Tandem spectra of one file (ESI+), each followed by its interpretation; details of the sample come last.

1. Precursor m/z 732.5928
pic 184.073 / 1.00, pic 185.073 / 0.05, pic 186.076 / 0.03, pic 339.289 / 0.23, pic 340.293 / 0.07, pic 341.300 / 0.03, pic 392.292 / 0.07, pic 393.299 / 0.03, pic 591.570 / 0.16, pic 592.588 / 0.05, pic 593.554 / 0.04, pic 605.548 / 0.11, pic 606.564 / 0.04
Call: Ion formula C41H83NO7P+; adduct and structure open. Class: Glycerophospholipids. RT = 9.1 min.
Annotated peaks: 184.073 = C5H15NO4P+; 339.289 = C21H39O3+; 591.570 = C39H75O3+; 605.548 = C39H73O4+

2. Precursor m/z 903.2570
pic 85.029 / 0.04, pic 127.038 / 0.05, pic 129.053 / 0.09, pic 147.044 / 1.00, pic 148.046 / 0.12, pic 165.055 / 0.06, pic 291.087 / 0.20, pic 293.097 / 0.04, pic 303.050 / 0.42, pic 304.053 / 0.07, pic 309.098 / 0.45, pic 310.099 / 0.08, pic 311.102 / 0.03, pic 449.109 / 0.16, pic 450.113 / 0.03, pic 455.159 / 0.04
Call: Ion formula C42H47O22+; adduct and structure open. Class: Flavonoids. RT = 4.5 min.
Annotated peaks: 85.029 = C4H5O2+; 127.038 = C6H7O3+; 147.044 = C9H7O2+; 165.055 = C9H9O3+; 291.087 = C15H15O6+; 293.097 = C22H13O+; 303.050 = C15H11O7+; 309.098 = C15H17O7+; 449.109 = C21H21O11+

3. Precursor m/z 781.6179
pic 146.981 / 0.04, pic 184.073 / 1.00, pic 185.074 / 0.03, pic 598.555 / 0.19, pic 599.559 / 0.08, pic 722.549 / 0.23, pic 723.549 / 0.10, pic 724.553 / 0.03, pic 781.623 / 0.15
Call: Ion formula C43H87N2NaO6P+; adduct and structure open. RT = 8.3 min.
Annotated peaks: 722.549 = C40H78NNaO6P+ (loss of C3H9N); 781.623 = C43H87N2NaO6P+ (precursor)

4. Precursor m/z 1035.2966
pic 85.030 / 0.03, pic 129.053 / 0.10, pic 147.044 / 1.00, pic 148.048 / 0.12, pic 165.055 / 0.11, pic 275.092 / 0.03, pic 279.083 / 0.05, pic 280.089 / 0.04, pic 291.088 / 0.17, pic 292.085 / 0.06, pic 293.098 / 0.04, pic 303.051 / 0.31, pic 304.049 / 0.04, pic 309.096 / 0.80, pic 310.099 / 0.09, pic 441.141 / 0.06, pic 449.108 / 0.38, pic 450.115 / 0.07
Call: Ion formula C47H55O26+; adduct and structure open. Class: Flavonoids. RT = 4.4 min.
Annotated peaks: 147.044 = C9H7O2+; 165.055 = C9H9O3+; 291.088 = C15H15O6+; 303.051 = C15H11O7+; 309.096 = C15H17O7+; 449.108 = C21H21O11+

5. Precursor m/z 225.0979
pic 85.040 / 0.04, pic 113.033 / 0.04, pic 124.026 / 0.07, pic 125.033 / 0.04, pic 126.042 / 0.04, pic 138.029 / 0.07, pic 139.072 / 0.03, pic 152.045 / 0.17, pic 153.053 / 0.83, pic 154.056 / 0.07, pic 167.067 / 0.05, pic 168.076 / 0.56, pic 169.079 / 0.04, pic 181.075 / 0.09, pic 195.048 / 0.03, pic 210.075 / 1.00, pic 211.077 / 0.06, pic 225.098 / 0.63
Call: Likely formula C9H12N4O3 ([M+H]+, ion C9H13N4O3+). Class: Imidazopyrimidines. RT = 1.7 min.
Structure candidates for C9H12N4O3 [M+H]+, most likely first: Theacrine, Cn1c(=O)c2c(n(C)c1=O)n(C)c(=O)n2C (0.30); 8-methoxy-1,3,9-trimethylpurine-2,6-dione, COc1nc2c(=O)n(C)c(=O)n(C)c2n1C (0.14); 8-methoxy-1,3,7-trimethylpurine-2,6-dione, COc1nc2c(c(=O)n(C)c(=O)n2C)n1C (0.10); 6,8-dimethoxy-3,9-dimethylpurin-2-one, COc1nc(=O)n(C)c2c1nc(OC)n2C (0.04); not listed (0.42)
Annotated peaks: 138.029 = C5H4N3O2+ (loss of C4H9NO); 152.045 = C6H6N3O2+ (loss of C3H7NO); 168.076 = C7H10N3O2+ (loss of C2H3NO); 210.075 = C8H10N4O3+•; 225.098 = C9H13N4O3+ (precursor)

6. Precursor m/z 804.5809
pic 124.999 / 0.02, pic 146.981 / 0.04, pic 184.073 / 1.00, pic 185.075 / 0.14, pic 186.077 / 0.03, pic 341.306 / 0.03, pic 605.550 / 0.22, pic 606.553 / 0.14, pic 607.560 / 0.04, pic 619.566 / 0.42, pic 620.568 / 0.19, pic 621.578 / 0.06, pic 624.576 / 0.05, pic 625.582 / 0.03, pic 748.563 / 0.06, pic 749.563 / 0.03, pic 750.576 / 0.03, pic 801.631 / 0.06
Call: Likely formula C43H82NO10P ([M+H]+, ion C43H83NO10P+). Class: Glycerophospholipids. RT = 9.4 min.
Annotated peaks: 184.073 = C5H15NO4P+; 605.550 = C39H73O4+; 606.553 = C35H77NO4P+; 619.566 = C40H75O4+; 621.578 = C40H77O4+

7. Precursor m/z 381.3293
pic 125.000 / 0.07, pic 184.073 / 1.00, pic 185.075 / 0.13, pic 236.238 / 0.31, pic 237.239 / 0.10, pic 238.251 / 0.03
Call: Not annotated. RT = 9.1 min

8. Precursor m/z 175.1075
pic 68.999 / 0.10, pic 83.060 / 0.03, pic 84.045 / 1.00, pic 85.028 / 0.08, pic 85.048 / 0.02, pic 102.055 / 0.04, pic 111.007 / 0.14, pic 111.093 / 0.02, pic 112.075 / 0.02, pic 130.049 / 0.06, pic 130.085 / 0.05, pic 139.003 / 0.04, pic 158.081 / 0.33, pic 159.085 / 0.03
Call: C7H14N2O3, seen as [M+H]+. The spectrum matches Theanine, CCNC(=O)CCC(N)C(=O)O (MSI level 2). RT = 0.3 min.
Annotated peaks: 84.045 = C4H6NO+ (loss of C3H9NO2); 85.028 = C4H5O2+ (loss of C3H10N2O); 102.055 = C4H8NO2+ from *CCC(N)C(=O)O; 111.093 = C6H11N2+ (loss of CH2O2 + H2O); 112.075 = C6H10NO+ (loss of CH5NO2); 130.049 = C5H8NO3+ (loss of C2H7N); 130.085 = C6H12NO2+ (loss of CH3NO); 158.081 = C7H12NO3+ (loss of NH3)

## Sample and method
Source given for the study: food metagenome
Acquired on: maXis
Method: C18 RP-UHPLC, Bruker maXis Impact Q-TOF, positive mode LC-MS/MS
Material: food and beverage
Extract: ethanol
Data set: Global Foodomics dataset 3500
Keywords: food
